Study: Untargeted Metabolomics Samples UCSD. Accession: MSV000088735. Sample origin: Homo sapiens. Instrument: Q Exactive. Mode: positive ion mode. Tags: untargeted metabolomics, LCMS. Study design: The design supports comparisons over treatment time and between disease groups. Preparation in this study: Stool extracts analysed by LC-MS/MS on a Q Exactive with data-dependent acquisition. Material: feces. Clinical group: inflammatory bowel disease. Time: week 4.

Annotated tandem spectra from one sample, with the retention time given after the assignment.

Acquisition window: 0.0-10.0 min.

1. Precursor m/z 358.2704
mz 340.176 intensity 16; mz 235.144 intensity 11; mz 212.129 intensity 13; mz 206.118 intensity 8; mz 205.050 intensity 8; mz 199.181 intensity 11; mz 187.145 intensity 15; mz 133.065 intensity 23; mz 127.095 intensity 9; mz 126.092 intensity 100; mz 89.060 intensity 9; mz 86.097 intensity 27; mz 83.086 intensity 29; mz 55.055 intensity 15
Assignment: Ion C18H36N3O4+, likely [M+H]+ of C18H35N3O4; structure open. (p = 0.92). Retention 3.0 min.
Peaks: 55.055 C4H7+ | 83.086 C6H11+ | 86.097 C5H12N+ | 126.092 C7H12NO+ | 133.065 C9H9O+ | 187.145 C9H19N2O2+ | 199.181 C11H23N2O+ | 212.129 C11H18NO3+

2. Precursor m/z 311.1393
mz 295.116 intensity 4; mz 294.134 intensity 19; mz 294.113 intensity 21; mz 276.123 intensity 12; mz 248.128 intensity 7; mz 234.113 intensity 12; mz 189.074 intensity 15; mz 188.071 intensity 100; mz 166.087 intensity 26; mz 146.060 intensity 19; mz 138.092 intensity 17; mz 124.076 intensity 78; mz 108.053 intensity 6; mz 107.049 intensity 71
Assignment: Ion C18H19N2O3+, likely [M+H]+ of C18H18N2O3; structure open. (p = 0.99). Retention 3.0 min.
Peaks: 107.049 C7H7O+ | 124.076 C7H10NO+ | 138.092 C8H12NO+ | 146.060 C9H8NO+ | 166.087 C9H12NO2+ | 188.071 C11H10NO2+ | 234.113 C13H16NO3+ (C5H3N lost) | 294.113 C18H16NO3+ (NH3 lost)

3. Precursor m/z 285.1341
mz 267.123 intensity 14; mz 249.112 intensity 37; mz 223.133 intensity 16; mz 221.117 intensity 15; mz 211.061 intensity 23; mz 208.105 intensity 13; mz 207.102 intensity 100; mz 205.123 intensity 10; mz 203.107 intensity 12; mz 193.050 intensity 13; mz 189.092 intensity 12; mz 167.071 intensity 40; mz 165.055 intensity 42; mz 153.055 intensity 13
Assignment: Ion C14H21O6+, likely [M+H]+ of C14H20O6; structure open. (p = 0.97). Retention 3.3 min.
Peaks: 153.055 C8H9O3+ | 165.055 C9H9O3+ | 167.071 C9H11O3+ | 189.092 C12H13O2+ (C2H8O4 lost) | 203.107 C13H15O2+ (CH6O4 lost) | 205.123 C13H17O2+ (CH4O4 lost) | 207.102 C12H15O3+ (C2H6O3 lost) | 211.061 C10H11O5+ (C4H10O lost) | 221.117 C13H17O3+ (CH2O2 + H2O lost) | 223.133 C13H19O3+ (CH2O3 lost) | 249.112 C14H17O4+ (2 H2O lost) | 267.123 C14H19O5+ (H2O lost)
Chance of each structure for C14H20O6 [M+H]+: Cc1c(CCCC(C)O)oc(CCC(=O)O)c1C(=O)O 0.21 | not listed 0.79

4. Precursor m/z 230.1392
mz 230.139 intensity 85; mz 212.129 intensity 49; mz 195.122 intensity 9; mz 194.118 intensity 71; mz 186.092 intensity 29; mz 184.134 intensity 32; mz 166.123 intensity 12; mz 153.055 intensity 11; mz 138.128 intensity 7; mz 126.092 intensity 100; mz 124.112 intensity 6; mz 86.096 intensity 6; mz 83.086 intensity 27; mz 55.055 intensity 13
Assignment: Composition C11H20NO4+; not identified further. (p = 0.99). Retention 2.8 min.
Peaks: 55.055 C4H7+ | 83.086 C6H11+ | 86.096 C5H12N+ | 124.112 C8H14N+ | 126.092 C7H12NO+ | 138.128 C9H16N+ (C2H4O4 lost) | 153.055 C8H9O3+ (C3H11NO lost) | 166.123 C10H16NO+ (CH2O2 + H2O lost) | 184.134 C10H18NO2+ (CH2O2 lost) | 194.118 C11H16NO2+ (2 H2O lost) | 212.129 C11H18NO3+ (H2O lost) | 230.139 precursor

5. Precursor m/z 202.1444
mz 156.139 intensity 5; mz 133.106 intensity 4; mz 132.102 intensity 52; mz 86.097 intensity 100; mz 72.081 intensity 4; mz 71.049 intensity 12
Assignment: Ion C10H20NO3+, likely [M+H]+ of C10H19NO3; structure open. (p = 0.99). Retention 3.2 min.
Peaks: 71.049 C4H7O+ | 72.081 C4H10N+ | 86.097 C5H12N+ | 132.102 C6H14NO2+ (C4H6O lost) | 156.139 C9H18NO+ (CH2O2 lost)

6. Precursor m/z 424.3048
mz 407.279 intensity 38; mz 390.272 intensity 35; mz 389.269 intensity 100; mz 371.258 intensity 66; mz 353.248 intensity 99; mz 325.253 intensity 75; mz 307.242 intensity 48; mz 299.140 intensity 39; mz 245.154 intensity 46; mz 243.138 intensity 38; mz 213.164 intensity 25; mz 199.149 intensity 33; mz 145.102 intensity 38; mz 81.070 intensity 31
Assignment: Ion C24H42NO5+, likely [M+NH4]+ of C24H38O5; structure open. Class: Steroids and steroid derivatives. (p = 0.92). Retention 3.8 min.
Peaks: 81.070 C6H9+ | 145.102 C11H13+ | 199.149 C15H19+ | 213.164 C16H21+ | 307.242 C23H31+ | 325.253 C23H33O+ (CH9NO4 lost) | 353.248 C24H33O2+ (H9NO3 lost) | 371.258 C24H35O3+ (2 H2O + NH3 lost) | 389.269 C24H37O4+ (H2O + NH3 lost) | 407.279 C24H39O5+ (NH3 lost)

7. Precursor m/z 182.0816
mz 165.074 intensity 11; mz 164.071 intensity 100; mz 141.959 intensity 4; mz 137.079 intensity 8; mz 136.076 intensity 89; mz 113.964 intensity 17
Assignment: Ion C9H12NO3+, likely [M+H]+ of C9H11NO3; structure open. (p = 0.90). Retention 2.9 min.
Peaks: 136.076 C8H10NO+ (CH2O2 lost) | 164.071 C9H10NO2+ (H2O lost)

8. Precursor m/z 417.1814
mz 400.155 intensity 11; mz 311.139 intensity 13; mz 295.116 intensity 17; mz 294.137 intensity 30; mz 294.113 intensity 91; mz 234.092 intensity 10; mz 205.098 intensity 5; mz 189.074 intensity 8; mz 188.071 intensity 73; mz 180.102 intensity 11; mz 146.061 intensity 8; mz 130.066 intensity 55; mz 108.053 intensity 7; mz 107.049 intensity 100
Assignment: Ion C25H25N2O4+, likely [M+H]+ of C25H24N2O4; structure open. (p = 0.97). Retention 3.3 min.
Peaks: 107.049 C7H7O+ | 130.066 C9H8N+ | 146.061 C9H8NO+ | 180.102 C10H14NO2+ | 188.071 C11H10NO2+ | 205.098 C11H13N2O2+ | 234.092 C16H12NO+ | 294.113 C18H16NO3+ | 294.137 C18H18N2O2+• | 311.139 C18H19N2O3+ | 400.155 C25H22NO4+ (NH3 lost)

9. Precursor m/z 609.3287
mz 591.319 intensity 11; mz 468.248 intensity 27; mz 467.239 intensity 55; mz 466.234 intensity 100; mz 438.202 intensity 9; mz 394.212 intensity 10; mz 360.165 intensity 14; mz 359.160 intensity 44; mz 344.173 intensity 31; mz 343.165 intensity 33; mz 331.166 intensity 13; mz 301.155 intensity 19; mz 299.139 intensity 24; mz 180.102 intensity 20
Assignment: Ion C33H45N4O7+, likely [M+H]+ of C33H44N4O7; structure open. (p = 0.98). Retention 3.2 min.
Peaks: 180.102 C10H14NO2+ | 299.139 C17H19N2O3+ | 301.155 C17H21N2O3+ | 331.166 C18H23N2O4+ | 343.165 C19H23N2O4+ | 344.173 C19H24N2O4+• | 359.160 C19H23N2O5+ | 394.212 C23H28N3O3+ | 438.202 C24H28N3O5+ | 466.234 C26H32N3O5+ | 591.319 C33H43N4O6+ (H2O lost)

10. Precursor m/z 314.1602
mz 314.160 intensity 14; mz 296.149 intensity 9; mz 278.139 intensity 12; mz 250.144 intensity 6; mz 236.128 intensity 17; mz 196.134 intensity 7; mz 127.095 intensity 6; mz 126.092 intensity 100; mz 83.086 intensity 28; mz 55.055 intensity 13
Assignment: Composition C15H24NO6+; not identified further. Class: Carboxylic acids and derivatives. (p = 0.97). Retention 3.1 min.
Peaks: 55.055 C4H7+ | 83.086 C6H11+ | 126.092 C7H12NO+ | 196.134 C11H18NO2+ | 236.128 C13H18NO3+ (C2H6O3 lost) | 250.144 C14H20NO3+ (CH2O2 + H2O lost) | 278.139 C15H20NO4+ (2 H2O lost) | 296.149 C15H22NO5+ (H2O lost) | 314.160 precursor

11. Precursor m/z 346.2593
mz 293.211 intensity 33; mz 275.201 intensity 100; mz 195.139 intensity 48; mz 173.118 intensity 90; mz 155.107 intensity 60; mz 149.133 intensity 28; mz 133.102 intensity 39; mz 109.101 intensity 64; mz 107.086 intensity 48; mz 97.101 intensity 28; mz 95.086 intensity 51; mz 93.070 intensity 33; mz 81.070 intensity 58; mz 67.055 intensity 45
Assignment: Ion C18H36NO5+, likely [M+NH4]+ of C18H32O5; structure open. Class: Fatty Acyls. (p = 0.97). Retention 3.7 min.
Peaks: 67.055 C5H7+ | 81.070 C6H9+ | 93.070 C7H9+ | 95.086 C7H11+ | 97.101 C7H13+ | 107.086 C8H11+ | 109.101 C8H13+ | 133.102 C10H13+ | 149.133 C11H17+ | 155.107 C9H15O2+ | 173.118 C9H17O3+ | 275.201 C18H27O2+ (H9NO3 lost) | 293.211 C18H29O3+ (2 H2O + NH3 lost)

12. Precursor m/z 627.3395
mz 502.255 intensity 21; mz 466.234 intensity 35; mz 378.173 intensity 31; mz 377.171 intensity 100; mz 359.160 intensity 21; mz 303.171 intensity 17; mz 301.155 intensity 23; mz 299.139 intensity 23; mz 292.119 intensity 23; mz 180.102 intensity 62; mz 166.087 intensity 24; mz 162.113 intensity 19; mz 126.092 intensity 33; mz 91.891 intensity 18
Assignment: Ion C33H47N4O8+, likely [M+H]+ of C33H46N4O8; structure open. (p = 0.94). Retention 3.8 min.
Peaks: 126.092 C7H12NO+ | 162.113 C7H16NO3+ | 166.087 C9H12NO2+ | 180.102 C10H14NO2+ | 292.119 C15H18NO5+ | 299.139 C17H19N2O3+ | 301.155 C17H21N2O3+ | 303.171 C17H23N2O3+ | 359.160 C19H23N2O5+ | 377.171 C19H25N2O6+ | 466.234 C26H32N3O5+ | 502.255 C26H36N3O7+

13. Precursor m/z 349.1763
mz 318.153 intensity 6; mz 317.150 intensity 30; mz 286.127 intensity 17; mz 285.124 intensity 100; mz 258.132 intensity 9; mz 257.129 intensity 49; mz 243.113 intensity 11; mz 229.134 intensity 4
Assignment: Ion C18H25N2O5+, likely [M+H]+ of C18H24N2O5; structure open. (p = 0.94). Retention 3.7 min.
Peaks: 229.134 C14H17N2O+ | 243.113 C14H15N2O2+ | 257.129 C15H17N2O2+ (C3H8O3 lost) | 285.124 C16H17N2O3+ (C2H8O2 lost) | 317.150 C17H21N2O4+ (CH4O lost)

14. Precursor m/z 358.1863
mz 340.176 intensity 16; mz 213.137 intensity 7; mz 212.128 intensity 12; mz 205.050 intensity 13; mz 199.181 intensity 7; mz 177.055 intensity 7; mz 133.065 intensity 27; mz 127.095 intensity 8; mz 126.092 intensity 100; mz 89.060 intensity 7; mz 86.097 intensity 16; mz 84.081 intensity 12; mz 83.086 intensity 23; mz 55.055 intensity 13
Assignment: Precursor ion composition C17H28NO7+; no structure assigned. Retention 3.0 min.
Peaks: 55.055 C4H7+ | 83.086 C6H11+ | 84.081 C5H10N+ | 86.097 C5H12N+ | 89.060 C4H9O2+ | 126.092 C7H12NO+ | 133.065 C9H9O+ | 177.055 C10H9O3+ | 212.128 C11H18NO3+ | 340.176 C17H26NO6+ (H2O lost)

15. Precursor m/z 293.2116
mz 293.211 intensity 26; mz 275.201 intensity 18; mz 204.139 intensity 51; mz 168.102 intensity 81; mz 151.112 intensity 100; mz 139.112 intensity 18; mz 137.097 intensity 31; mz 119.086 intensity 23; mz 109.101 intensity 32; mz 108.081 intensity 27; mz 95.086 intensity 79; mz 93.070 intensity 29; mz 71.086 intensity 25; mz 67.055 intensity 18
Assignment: Composition C18H29O3+; not identified further. (p = 1.00). Retention 3.3 min.
Peaks: 67.055 C5H7+ | 71.086 C5H11+ | 93.070 C7H9+ | 95.086 C7H11+ | 109.101 C8H13+ | 119.086 C9H11+ | 137.097 C9H13O+ | 139.112 C9H15O+ | 151.112 C10H15O+ | 275.201 C18H27O2+ (H2O lost) | 293.211 precursor

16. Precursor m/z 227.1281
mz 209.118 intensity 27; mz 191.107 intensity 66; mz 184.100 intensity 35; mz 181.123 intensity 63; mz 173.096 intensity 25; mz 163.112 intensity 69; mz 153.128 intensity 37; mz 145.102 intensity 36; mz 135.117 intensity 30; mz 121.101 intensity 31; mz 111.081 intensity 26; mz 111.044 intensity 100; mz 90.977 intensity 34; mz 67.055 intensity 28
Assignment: Composition C12H19O4+; not identified further. (p = 1.00). Retention 3.3 min.
Peaks: 67.055 C5H7+ | 111.044 C6H7O2+ | 111.081 C7H11O+ | 121.101 C9H13+ | 135.117 C10H15+ (C2H4O4 lost) | 145.102 C11H13+ (CH6O4 lost) | 153.128 C10H17O+ (C2H2O3 lost) | 163.112 C11H15O+ (CH2O2 + H2O lost) | 173.096 C12H13O+ (3 H2O lost) | 181.123 C11H17O2+ (CH2O2 lost) | 191.107 C12H15O2+ (2 H2O lost) | 209.118 C12H17O3+ (H2O lost)

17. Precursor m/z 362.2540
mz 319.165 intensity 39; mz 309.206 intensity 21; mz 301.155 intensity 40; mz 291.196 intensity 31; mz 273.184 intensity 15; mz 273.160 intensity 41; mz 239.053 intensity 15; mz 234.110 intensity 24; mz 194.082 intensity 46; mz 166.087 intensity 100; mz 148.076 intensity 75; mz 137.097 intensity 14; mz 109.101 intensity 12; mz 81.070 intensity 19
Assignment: Composition C18H36NO6+; not identified further. (p = 0.99). Retention 3.2 min.
Peaks: 81.070 C6H9+ | 109.101 C8H13+ | 137.097 C9H13O+ | 166.087 C9H12NO2+ | 194.082 C10H12NO3+ | 291.196 C18H27O3+ (H9NO3 lost) | 309.206 C18H29O4+ (2 H2O + NH3 lost)

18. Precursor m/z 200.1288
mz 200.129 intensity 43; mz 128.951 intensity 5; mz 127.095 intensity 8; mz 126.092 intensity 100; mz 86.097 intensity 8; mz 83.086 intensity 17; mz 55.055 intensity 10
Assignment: Ion C10H18NO3+, likely [M+H]+ of C10H17NO3; structure open. (p = 0.95). Retention 3.1 min.
Peaks: 55.055 C4H7+ | 83.086 C6H11+ | 86.097 C5H12N+ | 126.092 C7H12NO+ (C3H6O2 lost) | 200.129 precursor

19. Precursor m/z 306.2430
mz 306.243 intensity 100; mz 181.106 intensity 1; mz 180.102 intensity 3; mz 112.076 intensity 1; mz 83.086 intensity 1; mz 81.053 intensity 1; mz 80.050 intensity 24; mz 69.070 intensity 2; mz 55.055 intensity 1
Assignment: Composition C19H32NO2+; not identified further. (p = 1.00). Retention 3.8 min.
Peaks: 55.055 C4H7+ | 69.070 C5H9+ | 80.050 C5H6N+ | 83.086 C6H11+ | 112.076 C6H10NO+ | 180.102 C10H14NO2+ | 306.243 precursor

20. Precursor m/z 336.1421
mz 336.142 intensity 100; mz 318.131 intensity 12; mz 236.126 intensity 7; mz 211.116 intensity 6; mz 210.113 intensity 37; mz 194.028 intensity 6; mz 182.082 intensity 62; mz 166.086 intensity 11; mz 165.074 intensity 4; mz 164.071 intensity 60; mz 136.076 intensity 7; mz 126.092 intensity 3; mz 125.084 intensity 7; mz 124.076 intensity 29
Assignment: Composition C15H23NNaO6+; not identified further. Another ion of the same compound would help confirm this. (p = 0.95). Retention 3.1 min.
Peaks: 124.076 C7H10NO+ | 126.092 C7H12NO+ | 136.076 C8H10NO+ | 164.071 C9H10NO2+ | 166.086 C9H12NO2+ | 182.082 C9H12NO3+ | 210.113 C11H16NO3+ | 236.126 C11H19NNaO3+ | 318.131 C15H21NNaO5+ (H2O lost) | 336.142 precursor

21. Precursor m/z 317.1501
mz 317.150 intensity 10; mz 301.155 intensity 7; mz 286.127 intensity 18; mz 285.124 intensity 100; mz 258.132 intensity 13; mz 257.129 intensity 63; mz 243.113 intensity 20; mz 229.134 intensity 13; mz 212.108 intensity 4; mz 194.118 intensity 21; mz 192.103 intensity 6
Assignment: Composition C17H21N2O4+; not identified further. (p = 0.99). Retention 3.7 min.
Peaks: 192.103 C11H14NO2+ | 194.118 C11H16NO2+ | 212.108 C14H14NO+ | 229.134 C14H17N2O+ (C3H4O3 lost) | 243.113 C14H15N2O2+ (C3H6O2 lost) | 257.129 C15H17N2O2+ (C2H4O2 lost) | 285.124 C16H17N2O3+ (CH4O lost) | 317.150 precursor

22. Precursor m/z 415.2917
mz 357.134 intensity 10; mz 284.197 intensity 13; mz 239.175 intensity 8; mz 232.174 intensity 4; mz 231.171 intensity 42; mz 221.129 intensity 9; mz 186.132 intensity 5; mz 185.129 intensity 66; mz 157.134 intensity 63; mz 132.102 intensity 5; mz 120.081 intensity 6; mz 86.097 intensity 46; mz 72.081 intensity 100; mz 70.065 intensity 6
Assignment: Ion C20H39N4O5+, likely [M+H]+ of C20H38N4O5; structure open. (p = 0.98). Retention 2.9 min.
Peaks: 70.065 C4H8N+ | 72.081 C4H10N+ | 86.097 C5H12N+ | 120.081 C8H10N+ | 132.102 C6H14NO2+ | 157.134 C8H17N2O+ | 185.129 C9H17N2O2+ | 221.129 C12H17N2O2+ | 231.171 C11H23N2O3+ | 239.175 C13H23N2O2+ | 284.197 C14H26N3O3+
Chance of each structure for C20H38N4O5 [M+H]+: CCC(C)C(NC(=O)C(NC(=O)C(NC(=O)C(C)N)C(C)CC)C(C)C)C(=O)O (in silico) 0.07 | CCC(C)C(NC(=O)C(C)N)C(=O)NC(C(=O)NC(CC(C)C)C(=O)O)C(C)C (in silico) 0.03 | not listed 0.90

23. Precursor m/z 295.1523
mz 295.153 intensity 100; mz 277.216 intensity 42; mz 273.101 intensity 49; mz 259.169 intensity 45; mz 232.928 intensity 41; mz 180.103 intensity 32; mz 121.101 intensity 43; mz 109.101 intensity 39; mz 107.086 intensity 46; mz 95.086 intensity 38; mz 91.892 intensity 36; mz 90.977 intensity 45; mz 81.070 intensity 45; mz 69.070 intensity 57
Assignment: Composition C14H24NaO5+; not identified further. Another ion of the same compound would help confirm this. (p = 0.90). Retention 3.7 min.
Peaks: 69.070 C5H9+ | 81.070 C6H9+ | 95.086 C7H11+ | 107.086 C8H11+ | 109.101 C8H13+ | 121.101 C9H13+ | 295.153 precursor

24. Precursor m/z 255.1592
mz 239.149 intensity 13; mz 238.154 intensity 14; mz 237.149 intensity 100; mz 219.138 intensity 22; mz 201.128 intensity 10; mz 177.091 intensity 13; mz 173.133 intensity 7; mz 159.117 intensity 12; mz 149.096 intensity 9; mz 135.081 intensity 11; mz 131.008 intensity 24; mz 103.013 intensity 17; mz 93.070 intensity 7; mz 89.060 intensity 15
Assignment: Ion C14H23O4+, likely [M+H]+ of C14H22O4; structure open. (p = 0.98). Retention 2.9 min.
Peaks: 93.070 C7H9+ | 135.081 C9H11O+ | 149.096 C10H13O+ | 159.117 C12H15+ (C2H8O4 lost) | 173.133 C13H17+ (CH6O4 lost) | 177.091 C11H13O2+ (C3H10O2 lost) | 201.128 C14H17O+ (3 H2O lost) | 219.138 C14H19O2+ (2 H2O lost) | 237.149 C14H21O3+ (H2O lost)

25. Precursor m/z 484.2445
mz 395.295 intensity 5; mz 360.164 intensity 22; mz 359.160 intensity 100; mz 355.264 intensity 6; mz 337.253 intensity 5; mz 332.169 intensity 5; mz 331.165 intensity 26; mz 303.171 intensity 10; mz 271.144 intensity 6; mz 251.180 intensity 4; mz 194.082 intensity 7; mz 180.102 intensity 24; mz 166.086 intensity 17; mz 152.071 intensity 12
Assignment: Ion C26H34N3O6+, likely [M+H]+ of C26H33N3O6; structure open. Class: Tetrapyrroles and derivatives. (p = 0.92). Retention 3.7 min.
Peaks: 152.071 C8H10NO2+ | 166.086 C9H12NO2+ | 180.102 C10H14NO2+ | 194.082 C10H12NO3+ | 251.180 C19H23+ | 271.144 C16H19N2O2+ | 303.171 C17H23N2O3+ | 331.165 C18H23N2O4+ | 337.253 C24H33O+ | 359.160 C19H23N2O5+

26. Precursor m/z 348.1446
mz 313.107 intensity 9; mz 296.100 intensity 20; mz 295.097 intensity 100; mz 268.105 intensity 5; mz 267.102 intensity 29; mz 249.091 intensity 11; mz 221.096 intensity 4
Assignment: Ion C18H22NO6+, likely [M+NH4]+ of C18H18O6; structure open. (p = 0.99). Retention 3.2 min.
Peaks: 221.096 C16H13O+ | 249.091 C17H13O2+ (CH9NO4 lost) | 267.102 C17H15O3+ (CH7NO3 lost) | 295.097 C18H15O4+ (2 H2O + NH3 lost) | 313.107 C18H17O5+ (H2O + NH3 lost)
Chance of each structure for C18H18O6 [M+NH4]+: O=C(O)CCc1ccc(O)c(-c2cc(CCC(=O)O)ccc2O)c1 0.21 | 2,2-bis(3-hydroxyphenyl)hexanedioic acid, O=C(O)CCCC(C(=O)O)(c1cccc(O)c1)c1cccc(O)c1 0.05 | not listed 0.74

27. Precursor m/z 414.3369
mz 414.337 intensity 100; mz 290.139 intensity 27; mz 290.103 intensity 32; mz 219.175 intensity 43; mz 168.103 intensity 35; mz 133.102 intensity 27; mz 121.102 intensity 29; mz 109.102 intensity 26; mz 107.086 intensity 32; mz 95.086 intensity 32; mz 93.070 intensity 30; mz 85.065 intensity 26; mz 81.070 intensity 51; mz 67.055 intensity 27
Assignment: Composition C27H44NO2+; not identified further. (p = 1.00). Retention 3.7 min.
Peaks: 67.055 C5H7+ | 81.070 C6H9+ | 85.065 C5H9O+ | 93.070 C7H9+ | 95.086 C7H11+ | 107.086 C8H11+ | 109.102 C8H13+ | 121.102 C9H13+ | 133.102 C10H13+ | 168.103 C9H14NO2+ | 219.175 C15H23O+ | 414.337 precursor

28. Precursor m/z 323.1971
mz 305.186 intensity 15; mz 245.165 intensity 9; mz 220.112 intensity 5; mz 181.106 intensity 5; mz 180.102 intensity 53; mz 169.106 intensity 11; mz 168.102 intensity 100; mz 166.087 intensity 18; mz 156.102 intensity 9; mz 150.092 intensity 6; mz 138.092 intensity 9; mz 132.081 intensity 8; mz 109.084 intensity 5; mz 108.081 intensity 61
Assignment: Best ion formula, uncertain: C17H27N2O4+. (p = 0.64). Retention 3.1 min.
Peaks: 108.081 C7H10N+ | 132.081 C9H10N+ | 138.092 C8H12NO+ | 150.092 C9H12NO+ | 156.102 C8H14NO2+ | 166.087 C9H12NO2+ | 168.102 C9H14NO2+ | 180.102 C10H14NO2+ | 220.112 C16H14N+ | 245.165 C15H21N2O+ (C2H6O3 lost) | 305.186 C17H25N2O3+ (H2O lost)

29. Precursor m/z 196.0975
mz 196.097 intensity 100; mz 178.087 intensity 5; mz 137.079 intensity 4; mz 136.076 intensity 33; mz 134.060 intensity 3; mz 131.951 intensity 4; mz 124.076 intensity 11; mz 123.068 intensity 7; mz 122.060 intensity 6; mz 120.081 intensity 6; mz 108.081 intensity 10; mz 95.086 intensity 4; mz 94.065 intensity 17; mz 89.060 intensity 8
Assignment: Composition C10H14NO3+; not identified further. May be an in-source fragment. (p = 0.92). Retention 3.2 min.
Peaks: 89.060 C4H9O2+ | 94.065 C6H8N+ | 95.086 C7H11+ | 108.081 C7H10N+ (C3H4O3 lost) | 120.081 C8H10N+ (C2H4O3 lost) | 122.060 C7H8NO+ (C3H6O2 lost) | 123.068 C7H9NO+• | 124.076 C7H10NO+ (C3H4O2 lost) | 134.060 C8H8NO+ (C2H6O2 lost) | 136.076 C8H10NO+ (C2H4O2 lost) | 178.087 C10H12NO2+ (H2O lost) | 196.097 precursor

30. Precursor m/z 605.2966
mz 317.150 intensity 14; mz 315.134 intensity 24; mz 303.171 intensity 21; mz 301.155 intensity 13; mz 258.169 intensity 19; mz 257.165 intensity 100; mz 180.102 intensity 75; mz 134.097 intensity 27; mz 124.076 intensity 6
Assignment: Composition C33H41N4O7+; not identified further. (p = 0.95). Retention 3.6 min.
Peaks: 124.076 C7H10NO+ | 134.097 C9H12N+ | 180.102 C10H14NO2+ | 257.165 C16H21N2O+ | 301.155 C17H21N2O3+ | 303.171 C17H23N2O3+ | 315.134 C17H19N2O4+ | 317.150 C17H21N2O4+

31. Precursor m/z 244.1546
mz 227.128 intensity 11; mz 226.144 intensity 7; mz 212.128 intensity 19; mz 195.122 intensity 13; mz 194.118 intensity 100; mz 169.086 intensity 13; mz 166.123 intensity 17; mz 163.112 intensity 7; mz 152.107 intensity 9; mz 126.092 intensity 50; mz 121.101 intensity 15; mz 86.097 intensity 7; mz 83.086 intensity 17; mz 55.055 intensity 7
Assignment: Composition C12H22NO4+; not identified further. (p = 0.99). Retention 3.1 min.
Peaks: 55.055 C4H7+ | 83.086 C6H11+ | 86.097 C5H12N+ | 121.101 C9H13+ | 126.092 C7H12NO+ | 152.107 C9H14NO+ (C3H8O3 lost) | 163.112 C11H15O+ (CH7NO3 lost) | 166.123 C10H16NO+ (C2H6O3 lost) | 169.086 C9H13O3+ (C3H9NO lost) | 194.118 C11H16NO2+ (CH6O2 lost) | 212.128 C11H18NO3+ (CH4O lost) | 226.144 C12H20NO3+ (H2O lost) | 227.128 C12H19O4+ (NH3 lost)
